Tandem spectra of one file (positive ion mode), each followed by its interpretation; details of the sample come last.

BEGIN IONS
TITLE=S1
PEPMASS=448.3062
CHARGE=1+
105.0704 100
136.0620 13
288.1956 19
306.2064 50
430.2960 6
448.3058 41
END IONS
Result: The ion is C26H42NO5+. Confidence 0.98. Energy setting: 27.5.

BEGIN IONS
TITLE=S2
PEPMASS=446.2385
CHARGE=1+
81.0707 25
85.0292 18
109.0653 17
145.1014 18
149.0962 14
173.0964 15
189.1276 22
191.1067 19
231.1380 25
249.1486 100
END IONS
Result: Likely formula C21H32O9 ([M+NH4]+, ion C21H36NO9+). Confidence 0.99. Energy setting: 27.5.

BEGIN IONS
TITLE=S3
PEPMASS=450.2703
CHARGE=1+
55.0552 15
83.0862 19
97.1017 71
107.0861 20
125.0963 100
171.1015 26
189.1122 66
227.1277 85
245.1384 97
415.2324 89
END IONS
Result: Tentative composition C21H40NO9+. Energy setting: 27.5.

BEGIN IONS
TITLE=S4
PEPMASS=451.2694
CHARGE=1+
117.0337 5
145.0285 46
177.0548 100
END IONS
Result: Best formula C25H38O7 as [M+H]+; not identified further. Energy setting: 27.5.

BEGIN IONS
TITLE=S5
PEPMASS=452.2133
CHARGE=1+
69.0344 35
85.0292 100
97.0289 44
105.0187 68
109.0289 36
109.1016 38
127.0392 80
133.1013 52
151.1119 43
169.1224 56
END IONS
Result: Likely formula C19H30O11 ([M+NH4]+, ion C19H34NO11+). Confidence 0.96. Energy setting: 27.5.

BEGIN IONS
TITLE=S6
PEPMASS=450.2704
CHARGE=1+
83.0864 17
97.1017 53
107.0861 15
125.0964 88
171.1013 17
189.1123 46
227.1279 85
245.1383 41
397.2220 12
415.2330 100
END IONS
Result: Tentative composition C21H40NO9+. Energy setting: 27.5.

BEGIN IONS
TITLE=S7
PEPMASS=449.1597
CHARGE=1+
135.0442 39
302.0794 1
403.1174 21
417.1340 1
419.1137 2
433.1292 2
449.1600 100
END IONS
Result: The ion is best explained as C26H25O7+. Energy setting: 27.5.

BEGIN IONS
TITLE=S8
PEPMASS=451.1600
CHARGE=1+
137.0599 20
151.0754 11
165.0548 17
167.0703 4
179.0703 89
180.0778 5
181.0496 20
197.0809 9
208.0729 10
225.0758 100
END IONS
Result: The ion is C22H27O10+. Confidence 0.99. Energy setting: 27.5.

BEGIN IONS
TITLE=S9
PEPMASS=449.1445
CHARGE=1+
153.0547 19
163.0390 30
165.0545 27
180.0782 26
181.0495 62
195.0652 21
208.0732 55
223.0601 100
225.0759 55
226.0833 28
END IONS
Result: The ion is C22H25O10+. Likely class: Organooxygen compounds. Confidence 1.00. Energy setting: 27.5.

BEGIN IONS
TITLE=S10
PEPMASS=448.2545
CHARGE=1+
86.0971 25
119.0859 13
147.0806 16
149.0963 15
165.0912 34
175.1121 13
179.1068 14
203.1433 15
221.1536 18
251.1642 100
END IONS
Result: The ion is C21H38NO9+. Confidence 0.98. Energy setting: 27.5.

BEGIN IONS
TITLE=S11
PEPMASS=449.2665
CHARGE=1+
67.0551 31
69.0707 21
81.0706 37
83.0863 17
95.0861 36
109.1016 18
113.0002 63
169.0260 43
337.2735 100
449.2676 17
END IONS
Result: Likely formula C22H41O7P ([M+H]+, ion C22H42O7P+). Likely class: Glycerophospholipids. Confidence 0.93. Energy setting: 27.5.
Candidates for C22H41O7P [M+H]+, with the chance of each: 0.44 CCCCCC=CCC=CCCCCCCCC(=O)OCC(O)COP(=O)(O)OC; 0.05 CCCCCC=CCC=CCCCCCCCC(=O)OC(CO)COP(=O)(O)OC (in silico); 0.51 other

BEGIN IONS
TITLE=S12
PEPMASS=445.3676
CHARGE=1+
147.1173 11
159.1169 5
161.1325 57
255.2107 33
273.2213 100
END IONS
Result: Likely formula C29H48O3 ([M+H]+, ion C29H49O3+). Likely class: Steroids and steroid derivatives. Confidence 0.92. Energy setting: 27.5.
Candidates for C29H48O3 [M+H]+, with the chance of each: 0.40 CCCCCCCCCC(=O)OC1CCC2(C)C(CCC3C4CCC(=O)C4(C)CCC32)C1; 0.08 CC(=O)OC1CCC2(C)C(CCC3C2CCC2(C)C3CC3OC(CCC(C)C)C(C)C32)C1; 0.07 COC1CCC2(C)C(CCC3C2CCC2(C)C3CC3OC4(CCCC(C)CO4)C(C)C32)C1; 0.06 CCCCCCC(C)CC(=O)OC1CCC2C3CCC4CC(=O)CCC4(C)C3CCC12C; 0.03 CCCCCCCCCC(=O)OC1CCC2C3CCC4CC(=O)CCC4(C)C3CCC12C (in silico); 0.36 other

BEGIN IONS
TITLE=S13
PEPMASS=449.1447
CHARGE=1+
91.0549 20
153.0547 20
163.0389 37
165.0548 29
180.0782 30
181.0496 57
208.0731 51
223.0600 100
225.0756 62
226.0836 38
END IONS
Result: The ion is C22H25O10+. Likely class: Organooxygen compounds. Confidence 1.00. Energy setting: 27.5.

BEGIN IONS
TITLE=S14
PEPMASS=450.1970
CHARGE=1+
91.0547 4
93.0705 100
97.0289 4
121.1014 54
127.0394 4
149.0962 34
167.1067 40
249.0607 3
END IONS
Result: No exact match. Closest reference: [(2S,3R,4S,5S,6R)-3,4,5-trihydroxy-6-(hydroxymethyl)oxan-2-yl] (2E,6E)-8-hydroxy-2,6-dimethylocta-2,6-dienoate, CC(=CCO)CCC=C(C)C(=O)OC1OC(CO)C(O)C(O)C1O ([M+NH4]+ 364.1966), shifted by +86.0004 (+C3H2O3). Formula C19H28O11, [M+NH4]+. The link is tentative. Energy setting: 27.5.

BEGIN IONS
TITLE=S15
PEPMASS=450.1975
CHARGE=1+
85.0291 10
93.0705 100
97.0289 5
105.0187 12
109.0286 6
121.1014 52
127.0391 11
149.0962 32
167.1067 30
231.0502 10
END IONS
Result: Likely formula C19H28O11 ([M+NH4]+, ion C19H32NO11+). Confidence 0.99. Energy setting: 27.5.

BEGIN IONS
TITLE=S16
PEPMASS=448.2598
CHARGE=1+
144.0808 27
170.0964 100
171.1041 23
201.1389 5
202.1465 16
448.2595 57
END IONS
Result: The ion is C27H34N3O3+. Confidence 1.00. Energy setting: 27.5.

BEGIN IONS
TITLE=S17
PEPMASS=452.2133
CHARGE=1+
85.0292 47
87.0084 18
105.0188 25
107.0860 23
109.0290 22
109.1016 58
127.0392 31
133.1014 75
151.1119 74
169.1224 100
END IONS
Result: Likely formula C19H30O11 ([M+NH4]+, ion C19H34NO11+). Confidence 0.93. Energy setting: 27.5.

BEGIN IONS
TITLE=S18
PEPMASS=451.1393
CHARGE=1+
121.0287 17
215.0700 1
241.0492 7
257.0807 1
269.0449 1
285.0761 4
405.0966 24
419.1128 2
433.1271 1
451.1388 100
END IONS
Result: Precursor ion composition C25H23O8+; no structure assigned. Energy setting: 27.5.

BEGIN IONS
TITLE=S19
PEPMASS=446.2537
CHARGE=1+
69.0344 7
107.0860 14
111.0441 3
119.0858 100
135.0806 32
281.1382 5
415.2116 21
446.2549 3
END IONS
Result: Likely formula C25H32O6 ([M+NH4]+, ion C25H36NO6+). Confidence 0.90. Energy setting: 27.5.
Candidates for C25H32O6 [M+NH4]+, with the chance of each: 0.13 Cc1ccc(C2OC(C(O)CO)C3OC(c4ccc(C)c(C)c4)OC(C)C3O2)cc1C; 0.09 Cc1ccc(C2OC3COC(c4ccc(C(C)C)cc4)OC3C(C(O)CO)O2)cc1C; 0.05 Cc1ccc(C2OCC3OC(c4ccc(C(C)C)cc4)OC(C(O)CO)C3O2)cc1C; 0.73 other

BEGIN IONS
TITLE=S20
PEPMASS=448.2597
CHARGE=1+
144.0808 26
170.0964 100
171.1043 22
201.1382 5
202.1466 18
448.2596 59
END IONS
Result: The ion is C27H34N3O3+. Confidence 1.00. Energy setting: 27.5.

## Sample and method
Organism listed for the study: Selaginella moellendorffii
Acquired on: Q Exactive
Title: Reference metabolome of Selaginella moellendorffii, several tissues, redundant spectra removed
